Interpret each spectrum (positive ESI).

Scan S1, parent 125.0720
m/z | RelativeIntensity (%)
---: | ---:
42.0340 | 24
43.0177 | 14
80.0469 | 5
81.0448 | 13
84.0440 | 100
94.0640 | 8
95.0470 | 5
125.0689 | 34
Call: Ion formula C6H9N2O+; adduct and structure open. tR 2959 s.
Annotated peaks: 84.0440: C4H6NO+ (C2H3N lost) | 81.0448: C4H5N2+ (C2H4O lost) | 43.0177: C2H3O+ (C4H6N2 lost) | 42.0340: C2H4N+ (C4H5NO lost)

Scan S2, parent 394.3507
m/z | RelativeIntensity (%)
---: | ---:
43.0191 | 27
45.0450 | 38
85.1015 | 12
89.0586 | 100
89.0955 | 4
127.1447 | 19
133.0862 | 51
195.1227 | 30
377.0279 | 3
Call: Ion C21H48NO5+, likely [M+NH4]+ of C21H44O5; structure open. Likely class: Organooxygen compounds. tR 2970 s.
Annotated peaks: 195.1227: C8H19O5+ (C13H29N lost) | 85.1015: C6H13+
Chance of each structure for C21H44O5 [M+NH4]+: 2-[2-[2-(2-tridecoxyethoxy)ethoxy]ethoxy]ethanol, CCCCCCCCCCCCCOCCOCCOCCOCCO (0.16) | CCCCCCCCCCCC(C)OCCOCCOCCOCCO (in silico) (0.03) | other (0.81)

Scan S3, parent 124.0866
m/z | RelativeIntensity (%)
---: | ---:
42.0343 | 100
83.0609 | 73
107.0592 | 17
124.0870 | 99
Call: Ion formula C6H10N3+; adduct and structure open. tR 2979 s.
Annotated peaks: 124.0870: C6H10N3+ precursor | 107.0592: C6H7N2+ (NH3 lost) | 83.0609: C4H7N2+ (C2H3N lost) | 42.0343: C2H4N+ (C4H6N2 lost)

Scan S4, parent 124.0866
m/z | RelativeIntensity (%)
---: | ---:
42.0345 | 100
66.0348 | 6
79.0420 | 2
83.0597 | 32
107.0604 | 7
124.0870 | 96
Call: Ion formula C6H10N3+; adduct and structure open. tR 2980 s.
Annotated peaks: 124.0870: C6H10N3+ precursor | 107.0604: C6H7N2+ (NH3 lost) | 83.0597: C4H7N2+ (C2H3N lost) | 66.0348: C4H4N+ (C2H6N2 lost) | 42.0345: C2H4N+ (C4H6N2 lost)

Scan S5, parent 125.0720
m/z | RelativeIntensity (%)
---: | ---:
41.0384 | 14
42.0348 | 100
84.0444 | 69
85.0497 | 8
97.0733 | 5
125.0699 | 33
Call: Ion formula C6H9N2O+; adduct and structure open. tR 2995 s.
Annotated peaks: 125.0699: C6H9N2O+ precursor | 84.0444: C4H6NO+ (C2H3N lost) | 42.0348: C2H4N+ (C4H5NO lost) | 41.0384: C3H5+ (C3H4N2O lost)

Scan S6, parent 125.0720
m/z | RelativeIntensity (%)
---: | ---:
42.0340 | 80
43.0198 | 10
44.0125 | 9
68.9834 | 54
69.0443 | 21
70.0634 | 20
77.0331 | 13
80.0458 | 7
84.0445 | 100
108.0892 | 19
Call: Ion formula C6H9N2O+; adduct and structure open. tR 2998 s.
Annotated peaks: 84.0445: C4H6NO+ (C2H3N lost) | 69.0443: C3H5N2+ (C3H4O lost) | 44.0125: CH2NO+ (C5H7N lost) | 42.0340: C2H4N+ (C4H5NO lost)

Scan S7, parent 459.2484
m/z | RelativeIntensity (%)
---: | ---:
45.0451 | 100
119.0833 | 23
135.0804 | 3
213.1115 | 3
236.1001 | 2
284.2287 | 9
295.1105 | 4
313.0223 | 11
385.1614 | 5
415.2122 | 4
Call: Unassigned. tR 2998 s.

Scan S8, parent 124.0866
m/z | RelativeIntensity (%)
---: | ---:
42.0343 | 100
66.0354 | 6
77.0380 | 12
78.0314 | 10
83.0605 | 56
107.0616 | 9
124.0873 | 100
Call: Ion formula C6H10N3+; adduct and structure open. May be an in-source fragment. tR 3010 s.
Annotated peaks: 124.0873: C6H10N3+ precursor | 83.0605: C4H7N2+ (C2H3N lost) | 42.0343: C2H4N+ (C4H6N2 lost)

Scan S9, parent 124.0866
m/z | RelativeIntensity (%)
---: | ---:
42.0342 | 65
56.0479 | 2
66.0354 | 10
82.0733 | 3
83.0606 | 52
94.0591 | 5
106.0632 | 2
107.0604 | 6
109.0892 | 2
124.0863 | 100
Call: Ion formula C6H10N3+; adduct and structure open. May be an in-source fragment. tR 3011 s.
Annotated peaks: 124.0863: C6H10N3+ precursor | 107.0604: C6H7N2+ (NH3 lost) | 83.0606: C4H7N2+ (C2H3N lost) | 42.0342: C2H4N+ (C4H6N2 lost)

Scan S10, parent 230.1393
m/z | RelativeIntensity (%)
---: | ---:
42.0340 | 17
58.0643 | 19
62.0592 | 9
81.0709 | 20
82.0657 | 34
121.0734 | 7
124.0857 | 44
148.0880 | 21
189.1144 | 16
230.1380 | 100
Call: Ion formula C12H16N5+; adduct and structure open. Likely class: Diazines. tR 3012 s.
Annotated peaks: 230.1380: C12H16N5+ precursor | 189.1144: C10H13N4+ (C2H3N lost) | 124.0857: C6H10N3+ (C6H6N2 lost) | 82.0657: C5H8N+ (C7H8N4 lost) | 81.0709: C6H9+ (C6H7N5 lost) | 58.0643: C3H8N+ (C9H8N4 lost) | 42.0340: C2H4N+ (C10H12N4 lost)

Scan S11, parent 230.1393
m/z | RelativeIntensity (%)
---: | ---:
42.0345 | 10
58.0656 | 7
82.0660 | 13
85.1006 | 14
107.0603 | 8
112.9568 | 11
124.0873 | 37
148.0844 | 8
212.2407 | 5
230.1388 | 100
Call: Ion formula C12H16N5+; adduct and structure open. Likely class: Diazines. tR 3012 s.
Annotated peaks: 230.1388: C12H16N5+ precursor | 124.0873: C6H10N3+ (C6H6N2 lost) | 107.0603: C6H7N2+ (C6H9N3 lost) | 85.1006: C6H13+ (C6H3N5 lost) | 82.0660: C5H8N+ (C7H8N4 lost) | 58.0656: C3H8N+ (C9H8N4 lost) | 42.0345: C2H4N+ (C10H12N4 lost)

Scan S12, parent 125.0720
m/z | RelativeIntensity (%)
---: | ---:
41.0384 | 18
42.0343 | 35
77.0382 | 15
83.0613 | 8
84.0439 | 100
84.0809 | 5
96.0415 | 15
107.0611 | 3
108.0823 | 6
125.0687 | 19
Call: Ion formula C6H9N2O+; adduct and structure open. tR 3040 s.
Annotated peaks: 84.0439: C4H6NO+ (C2H3N lost) | 83.0613: C4H7N2+ (C2H2O lost) | 42.0343: C2H4N+ (C4H5NO lost) | 41.0384: C3H5+ (C3H4N2O lost)

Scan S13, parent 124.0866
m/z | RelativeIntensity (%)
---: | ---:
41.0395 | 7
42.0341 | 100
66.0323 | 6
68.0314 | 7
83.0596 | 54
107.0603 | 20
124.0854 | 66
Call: Ion formula C6H10N3+; adduct and structure open. May be an in-source fragment. tR 3042 s.
Annotated peaks: 124.0854: C6H10N3+ precursor | 107.0603: C6H7N2+ (NH3 lost) | 83.0596: C4H7N2+ (C2H3N lost) | 42.0341: C2H4N+ (C4H6N2 lost) | 41.0395: C3H5+ (C3H5N3 lost)

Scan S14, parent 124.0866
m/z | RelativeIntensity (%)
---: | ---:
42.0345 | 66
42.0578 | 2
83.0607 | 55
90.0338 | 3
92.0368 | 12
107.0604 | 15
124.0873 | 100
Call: Ion formula C6H10N3+; adduct and structure open. May be an in-source fragment. tR 3043 s.
Annotated peaks: 124.0873: C6H10N3+ precursor | 107.0604: C6H7N2+ (NH3 lost) | 92.0368: C5H4N2+• | 83.0607: C4H7N2+ (C2H3N lost) | 42.0345: C2H4N+ (C4H6N2 lost)

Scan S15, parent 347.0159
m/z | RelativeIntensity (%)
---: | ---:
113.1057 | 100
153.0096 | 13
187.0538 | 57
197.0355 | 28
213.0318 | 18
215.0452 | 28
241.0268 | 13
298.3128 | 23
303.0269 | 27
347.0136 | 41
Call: Unknown. tR 3048 s.

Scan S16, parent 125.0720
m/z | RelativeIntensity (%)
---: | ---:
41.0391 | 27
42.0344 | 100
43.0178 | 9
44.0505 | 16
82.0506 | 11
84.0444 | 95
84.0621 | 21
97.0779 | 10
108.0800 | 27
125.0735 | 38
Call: Ion formula C6H9N2O+; adduct and structure open. tR 3064 s.
Annotated peaks: 84.0444: C4H6NO+ (C2H3N lost) | 44.0505: C2H6N+ (C4H3NO lost) | 43.0178: C2H3O+ (C4H6N2 lost) | 42.0344: C2H4N+ (C4H5NO lost) | 41.0391: C3H5+ (C3H4N2O lost)

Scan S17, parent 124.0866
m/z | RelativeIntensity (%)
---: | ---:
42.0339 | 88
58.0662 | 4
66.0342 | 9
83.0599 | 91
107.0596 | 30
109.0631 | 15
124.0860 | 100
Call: Ion formula C6H10N3+; adduct and structure open. May be an in-source fragment. tR 3074 s.
Annotated peaks: 124.0860: C6H10N3+ precursor | 109.0631: C5H7N3+• | 107.0596: C6H7N2+ (NH3 lost) | 83.0599: C4H7N2+ (C2H3N lost) | 66.0342: C4H4N+ (C2H6N2 lost) | 58.0662: C3H8N+ (C3H2N2 lost) | 42.0339: C2H4N+ (C4H6N2 lost)

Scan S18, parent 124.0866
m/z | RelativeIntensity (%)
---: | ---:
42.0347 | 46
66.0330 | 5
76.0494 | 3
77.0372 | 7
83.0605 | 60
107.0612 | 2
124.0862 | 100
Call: Ion formula C6H10N3+; adduct and structure open. May be an in-source fragment. tR 3075 s.
Annotated peaks: 124.0862: C6H10N3+ precursor | 83.0605: C4H7N2+ (C2H3N lost) | 66.0330: C4H4N+ (C2H6N2 lost) | 42.0347: C2H4N+ (C4H6N2 lost)

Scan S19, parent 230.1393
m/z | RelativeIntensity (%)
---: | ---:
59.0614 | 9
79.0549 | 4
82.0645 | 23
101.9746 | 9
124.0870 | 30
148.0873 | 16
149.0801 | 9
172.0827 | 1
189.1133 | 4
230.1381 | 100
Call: Ion formula C12H16N5+; adduct and structure open. tR 3076 s.
Annotated peaks: 230.1381: C12H16N5+ precursor | 189.1133: C10H13N4+ (C2H3N lost) | 148.0873: C8H10N3+ (C4H6N2 lost) | 124.0870: C6H10N3+ (C6H6N2 lost) | 82.0645: C5H8N+ (C7H8N4 lost) | 79.0549: C6H7+ (C6H9N5 lost) | 59.0614: C2H7N2+ (C10H9N3 lost)

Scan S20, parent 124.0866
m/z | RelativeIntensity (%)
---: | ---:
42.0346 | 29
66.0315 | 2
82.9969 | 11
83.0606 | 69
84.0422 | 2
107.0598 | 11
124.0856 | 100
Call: Ion formula C6H10N3+; adduct and structure open. tR 3106 s.
Annotated peaks: 124.0856: C6H10N3+ precursor | 107.0598: C6H7N2+ (NH3 lost) | 83.0606: C4H7N2+ (C2H3N lost) | 42.0346: C2H4N+ (C4H6N2 lost)

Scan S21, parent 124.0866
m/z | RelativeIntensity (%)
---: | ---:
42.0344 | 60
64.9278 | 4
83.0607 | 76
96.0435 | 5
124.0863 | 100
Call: Ion formula C6H10N3+; adduct and structure open. Likely class: Organonitrogen compounds. tR 3107 s.
Annotated peaks: 124.0863: C6H10N3+ precursor | 83.0607: C4H7N2+ (C2H3N lost) | 42.0344: C2H4N+ (C4H6N2 lost)

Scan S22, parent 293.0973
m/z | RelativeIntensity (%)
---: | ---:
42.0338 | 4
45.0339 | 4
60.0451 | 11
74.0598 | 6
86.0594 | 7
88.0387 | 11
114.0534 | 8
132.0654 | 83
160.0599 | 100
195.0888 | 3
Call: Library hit: EDTA; C10H16N2O8; [M+H]+; O=C(O)CN(CCN(CC(=O)O)CC(=O)O)CC(=O)O. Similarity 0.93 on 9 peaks. tR 3120 s.
Annotated peaks: 160.0599: C6H10NO4+ from *CCN(CC(=O)O)CC(=O)O | 132.0654: C5H10NO3+ (C5H7NO5 lost) | 88.0387: C3H6NO2+ | 86.0594: C4H8NO+ | 74.0598: C3H8NO+ | 60.0451: C2H6NO+

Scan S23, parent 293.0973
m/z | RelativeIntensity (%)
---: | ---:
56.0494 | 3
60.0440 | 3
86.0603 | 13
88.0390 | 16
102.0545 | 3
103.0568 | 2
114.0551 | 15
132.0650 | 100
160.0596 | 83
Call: [M+H]+ of EDTA (C10H16N2O8); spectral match. O=C(O)CN(CCN(CC(=O)O)CC(=O)O)CC(=O)O. Belongs to Organic acids and derivatives / Carboxylic acids and derivatives. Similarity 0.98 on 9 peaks. tR 3123 s.
Annotated peaks: 160.0596: C6H10NO4+ from *CCN(CC(=O)O)CC(=O)O | 132.0650: C5H10NO3+ (C5H7NO5 lost) | 114.0551: C5H8NO2+ (C5H9NO6 lost) | 102.0545: C4H8NO2+ (C6H9NO6 lost) | 88.0390: C3H6NO2+ | 86.0603: C4H8NO+ | 60.0440: C2H6NO+ | 56.0494: C3H6N+

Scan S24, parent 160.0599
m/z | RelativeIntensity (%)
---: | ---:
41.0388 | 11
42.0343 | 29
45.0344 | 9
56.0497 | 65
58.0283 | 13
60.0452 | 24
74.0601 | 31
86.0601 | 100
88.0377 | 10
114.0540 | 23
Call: Ion formula C6H10NO4+; adduct and structure open. Likely class: Carboxylic acids and derivatives. tR 3126 s.
Annotated peaks: 114.0540: C5H8NO2+ (CH2O2 lost) | 86.0601: C4H8NO+ (C2H2O3 lost) | 74.0601: C3H8NO+ (C3H2O3 lost) | 60.0452: C2H6NO+ (C4H4O3 lost) | 58.0283: C2H4NO+ (C4H6O3 lost) | 56.0497: C3H6N+ (C3H4O4 lost) | 45.0344: C2H5O+ (C4H5NO3 lost) | 42.0343: C2H4N+ (C4H6O4 lost) | 41.0388: C3H5+ (C3H5NO4 lost)

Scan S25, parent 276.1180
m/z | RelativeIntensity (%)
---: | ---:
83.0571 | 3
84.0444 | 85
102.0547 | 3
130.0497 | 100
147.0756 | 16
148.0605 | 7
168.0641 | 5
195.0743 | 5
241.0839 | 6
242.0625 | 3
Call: [M+H]+, C10H17N3O6, NC(=O)CCC(NC(=O)CCC(N)C(=O)O)C(=O)O, gamma-Glutamylglutamine [level 2] Ambiguous: Glu-Gln (NC(=O)CCC(NC(=O)C(N)CCC(=O)O)C(=O)O) fits too. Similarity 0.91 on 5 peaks. tR 3128 s.
Annotated peaks: 168.0641: C8H10NO3+ (C2H8N2O3 lost) | 147.0756: C5H11N2O3+ (C5H7NO3 lost) | 130.0497: C5H8NO3+ (C5H10N2O3 lost) | 84.0444: C4H6NO+ (C6H12N2O5 lost)

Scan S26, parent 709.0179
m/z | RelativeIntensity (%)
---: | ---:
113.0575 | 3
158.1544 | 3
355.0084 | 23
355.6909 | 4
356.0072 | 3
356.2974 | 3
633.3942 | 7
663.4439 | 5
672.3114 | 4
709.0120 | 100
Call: Unassigned. tR 3131 s.

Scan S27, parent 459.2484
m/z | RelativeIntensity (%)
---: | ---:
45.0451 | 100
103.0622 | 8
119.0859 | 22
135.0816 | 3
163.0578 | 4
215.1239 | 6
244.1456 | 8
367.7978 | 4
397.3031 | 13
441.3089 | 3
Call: Not annotated. tR 3134 s.

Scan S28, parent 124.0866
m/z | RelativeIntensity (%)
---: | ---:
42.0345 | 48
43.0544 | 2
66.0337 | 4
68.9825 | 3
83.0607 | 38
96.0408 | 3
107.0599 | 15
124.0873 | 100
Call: Ion formula C6H10N3+; adduct and structure open. May be an in-source fragment. tR 3140 s.
Annotated peaks: 124.0873: C6H10N3+ precursor | 107.0599: C6H7N2+ (NH3 lost) | 83.0607: C4H7N2+ (C2H3N lost) | 66.0337: C4H4N+ (C2H6N2 lost) | 43.0544: C3H7+ (C3H3N3 lost) | 42.0345: C2H4N+ (C4H6N2 lost)

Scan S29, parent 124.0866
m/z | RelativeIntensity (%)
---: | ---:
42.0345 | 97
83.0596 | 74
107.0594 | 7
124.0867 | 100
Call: Ion formula C6H10N3+; adduct and structure open. May be an in-source fragment. tR 3141 s.
Annotated peaks: 124.0867: C6H10N3+ precursor | 107.0594: C6H7N2+ (NH3 lost) | 83.0596: C4H7N2+ (C2H3N lost) | 42.0345: C2H4N+ (C4H6N2 lost)

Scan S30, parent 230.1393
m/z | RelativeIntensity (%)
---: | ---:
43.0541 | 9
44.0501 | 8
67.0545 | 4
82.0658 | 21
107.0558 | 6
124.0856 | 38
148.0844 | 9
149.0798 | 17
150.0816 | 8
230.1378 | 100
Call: Ion formula C12H16N5+; adduct and structure open. Likely class: Diazines. tR 3142 s.
Annotated peaks: 230.1378: C12H16N5+ precursor | 124.0856: C6H10N3+ (C6H6N2 lost) | 82.0658: C5H8N+ (C7H8N4 lost) | 67.0545: C5H7+ (C7H9N5 lost) | 44.0501: C2H6N+ (C10H10N4 lost) | 43.0541: C3H7+ (C9H9N5 lost)

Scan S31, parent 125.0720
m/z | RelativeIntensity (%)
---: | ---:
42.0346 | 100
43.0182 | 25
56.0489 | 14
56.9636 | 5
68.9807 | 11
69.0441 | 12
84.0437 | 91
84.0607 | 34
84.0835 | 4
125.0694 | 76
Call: Ion formula C6H9N2O+; adduct and structure open. tR 3146 s.
Annotated peaks: 125.0694: C6H9N2O+ precursor | 84.0437: C4H6NO+ (C2H3N lost) | 69.0441: C3H5N2+ (C3H4O lost) | 56.0489: C3H6N+ (C3H3NO lost) | 43.0182: C2H3O+ (C4H6N2 lost) | 42.0346: C2H4N+ (C4H5NO lost)

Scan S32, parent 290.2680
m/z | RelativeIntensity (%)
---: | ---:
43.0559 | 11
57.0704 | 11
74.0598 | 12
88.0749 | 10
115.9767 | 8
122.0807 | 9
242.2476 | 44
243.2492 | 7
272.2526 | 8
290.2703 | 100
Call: Ion formula C16H36NO3+; adduct and structure open. tR 3171 s.
Annotated peaks: 290.2703: C16H36NO3+ precursor | 242.2476: C15H32NO+ (CH4O2 lost) | 122.0807: C4H12NO3+ (C12H24 lost) | 88.0749: C4H10NO+ | 74.0598: C3H8NO+ | 57.0704: C4H9+

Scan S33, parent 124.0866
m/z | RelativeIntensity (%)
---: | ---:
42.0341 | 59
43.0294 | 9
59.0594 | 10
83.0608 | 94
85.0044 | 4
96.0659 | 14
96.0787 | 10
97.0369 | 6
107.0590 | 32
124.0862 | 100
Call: Ion formula C6H10N3+; adduct and structure open. tR 3173 s.
Annotated peaks: 124.0862: C6H10N3+ precursor | 107.0590: C6H7N2+ (NH3 lost) | 83.0608: C4H7N2+ (C2H3N lost) | 59.0594: C2H7N2+ (C4H3N lost) | 42.0341: C2H4N+ (C4H6N2 lost)

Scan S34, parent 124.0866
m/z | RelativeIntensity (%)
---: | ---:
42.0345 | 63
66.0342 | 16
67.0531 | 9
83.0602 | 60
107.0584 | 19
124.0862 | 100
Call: Ion formula C6H10N3+; adduct and structure open. tR 3175 s.
Annotated peaks: 124.0862: C6H10N3+ precursor | 83.0602: C4H7N2+ (C2H3N lost) | 67.0531: C5H7+ (CH3N3 lost) | 66.0342: C4H4N+ (C2H6N2 lost) | 42.0345: C2H4N+ (C4H6N2 lost)

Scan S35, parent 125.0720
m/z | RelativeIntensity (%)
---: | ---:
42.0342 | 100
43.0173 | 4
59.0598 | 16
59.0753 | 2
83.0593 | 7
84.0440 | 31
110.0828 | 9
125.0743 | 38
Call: Ion formula C6H9N2O+; adduct and structure open. tR 3188 s.
Annotated peaks: 84.0440: C4H6NO+ (C2H3N lost) | 83.0593: C4H7N2+ (C2H2O lost) | 59.0598: C2H7N2+ (C4H2O lost) | 42.0342: C2H4N+ (C4H5NO lost)

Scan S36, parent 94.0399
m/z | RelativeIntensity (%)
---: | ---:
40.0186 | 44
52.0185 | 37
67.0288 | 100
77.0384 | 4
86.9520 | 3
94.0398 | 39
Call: Ion C4H4N3+, likely [M+H]+ of C4H3N3; structure open. tR 3205 s.
Annotated peaks: 94.0398: C4H4N3+ precursor | 67.0288: C3H3N2+ (HCN lost) | 52.0185: C3H2N+ (CH2N2 lost) | 40.0186: C2H2N+ (C2H2N2 lost)
Chance of each structure for C4H3N3 [M+H]+: 1H-imidazole-5-carbonitrile, N#Cc1cnc[nH]1 (0.08) | 2-(aminomethylidene)propanedinitrile, N#CC(C#N)=CN (0.07) | other (0.85)

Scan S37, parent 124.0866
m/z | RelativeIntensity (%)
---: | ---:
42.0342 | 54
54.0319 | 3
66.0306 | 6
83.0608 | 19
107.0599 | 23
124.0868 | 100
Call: Ion formula C6H10N3+; adduct and structure open. tR 3208 s.
Annotated peaks: 124.0868: C6H10N3+ precursor | 107.0599: C6H7N2+ (NH3 lost) | 83.0608: C4H7N2+ (C2H3N lost) | 42.0342: C2H4N+ (C4H6N2 lost)

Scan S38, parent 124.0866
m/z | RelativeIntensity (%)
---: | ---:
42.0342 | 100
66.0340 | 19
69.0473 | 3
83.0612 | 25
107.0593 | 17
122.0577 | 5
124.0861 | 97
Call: Ion formula C6H10N3+; adduct and structure open. tR 3209 s.
Annotated peaks: 124.0861: C6H10N3+ precursor | 107.0593: C6H7N2+ (NH3 lost) | 83.0612: C4H7N2+ (C2H3N lost) | 66.0340: C4H4N+ (C2H6N2 lost) | 42.0342: C2H4N+ (C4H6N2 lost)

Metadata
Source: Homo sapiens
Mass spectrometer: 6545 Q-TOF LC/MS
Sample metadata: dose: 5 uL injection
Data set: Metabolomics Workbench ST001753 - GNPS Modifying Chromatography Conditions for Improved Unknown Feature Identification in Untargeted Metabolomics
Keywords: GNPS
Accession: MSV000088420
